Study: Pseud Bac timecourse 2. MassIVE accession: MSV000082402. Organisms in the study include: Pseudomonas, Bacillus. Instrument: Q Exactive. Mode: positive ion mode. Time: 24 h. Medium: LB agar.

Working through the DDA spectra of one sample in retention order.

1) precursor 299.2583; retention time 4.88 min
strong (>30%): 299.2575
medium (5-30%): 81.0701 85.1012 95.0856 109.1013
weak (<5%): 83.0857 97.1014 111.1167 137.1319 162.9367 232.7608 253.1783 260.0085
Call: Ion formula C18H35O3+; adduct and structure open. Confidence 1.00.
Annotated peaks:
  299.2575: C18H35O3+ precursor
  137.1319: C10H17+
  111.1167: C8H15+
  109.1013: C8H13+
  97.1014: C7H13+
  95.0856: C7H11+
  85.1012: C6H13+
  83.0857: C6H11+
  81.0701: C6H9+

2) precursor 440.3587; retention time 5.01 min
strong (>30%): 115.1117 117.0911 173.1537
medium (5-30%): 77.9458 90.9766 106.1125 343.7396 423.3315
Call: Ion C22H50NO7+, likely [M+NH4]+ of C22H46O7; structure open. Class: Organooxygen compounds. Confidence 0.97.
Annotated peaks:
  423.3315: C22H47O7+ (NH3 lost)
  173.1537: C10H21O2+
  117.0911: C6H13O2+
  115.1117: C7H15O+
Structure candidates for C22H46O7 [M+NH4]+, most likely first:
  CCCCOCC(C)OCC(C)OCC(C)OCC(C)OCC(C)OCC(C)O (0.42)
  CCCCOC(C)COC(C)COC(C)COC(C)COC(C)COC(C)CO (0.18)
  CC(C)COC(C)COC(C)COC(C)COC(C)COC(C)COC(C)CO (0.09)
  not listed (0.31)

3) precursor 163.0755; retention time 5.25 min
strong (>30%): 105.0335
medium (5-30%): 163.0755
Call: Ion C10H11O2+, likely [M+H]+ of C10H10O2; structure open. Confidence 0.97.
Annotated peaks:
  163.0755: C10H11O2+ precursor
  105.0335: C7H5O+ (C3H6O lost)
Structure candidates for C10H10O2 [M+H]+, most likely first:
  Allyl benzoate, C=CCOC(=O)c1ccccc1 (0.35)
  Benzoylacetone, CC(=O)CC(=O)c1ccccc1 (0.22)
  1-(7-methoxycyclohepta-1,3,4,6-tetraen-1-yl)ethanone, COC1=CC=C=CC=C1C(C)=O (0.14)
  not listed (0.29)

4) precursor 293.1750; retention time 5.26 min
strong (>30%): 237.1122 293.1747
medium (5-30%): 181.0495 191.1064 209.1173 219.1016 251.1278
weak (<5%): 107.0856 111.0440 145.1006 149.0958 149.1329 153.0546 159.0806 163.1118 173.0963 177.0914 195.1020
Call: Ion formula C17H25O4+; adduct and structure open. Confidence 0.99.
Annotated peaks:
  293.1747: C17H25O4+ precursor
  251.1278: C14H19O4+ (C3H6 lost)
  237.1122: C13H17O4+ (C4H8 lost)
  219.1016: C13H15O3+ (C4H10O lost)
  209.1173: C12H17O3+ (C5H8O lost)
  195.1020: C11H15O3+ (C6H10O lost)
  191.1064: C12H15O2+
  181.0495: C9H9O4+
  177.0914: C11H13O2+
  173.0963: C12H13O+
  163.1118: C11H15O+
  153.0546: C8H9O3+
  149.1329: C11H17+
  149.0958: C10H13O+
  145.1006: C11H13+
  111.0440: C6H7O2+
  107.0856: C8H11+

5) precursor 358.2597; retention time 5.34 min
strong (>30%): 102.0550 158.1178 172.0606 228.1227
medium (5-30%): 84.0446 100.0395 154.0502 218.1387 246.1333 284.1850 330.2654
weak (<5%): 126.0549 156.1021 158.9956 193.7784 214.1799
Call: Ion C19H36NO5+, likely [M+H]+ of C19H35NO5; structure open. Confidence 0.91.
Annotated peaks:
  284.1850: C15H26NO4+ (C4H10O lost)
  246.1333: C11H20NO5+
  228.1227: C11H18NO4+
  218.1387: C10H20NO4+
  214.1799: C12H24NO2+
  172.0606: C7H10NO4+
  158.1178: C8H16NO2+
  156.1021: C8H14NO2+
  154.0502: C7H8NO3+
  126.0549: C6H8NO2+
  102.0550: C4H8NO2+
  100.0395: C4H6NO2+
  84.0446: C4H6NO+
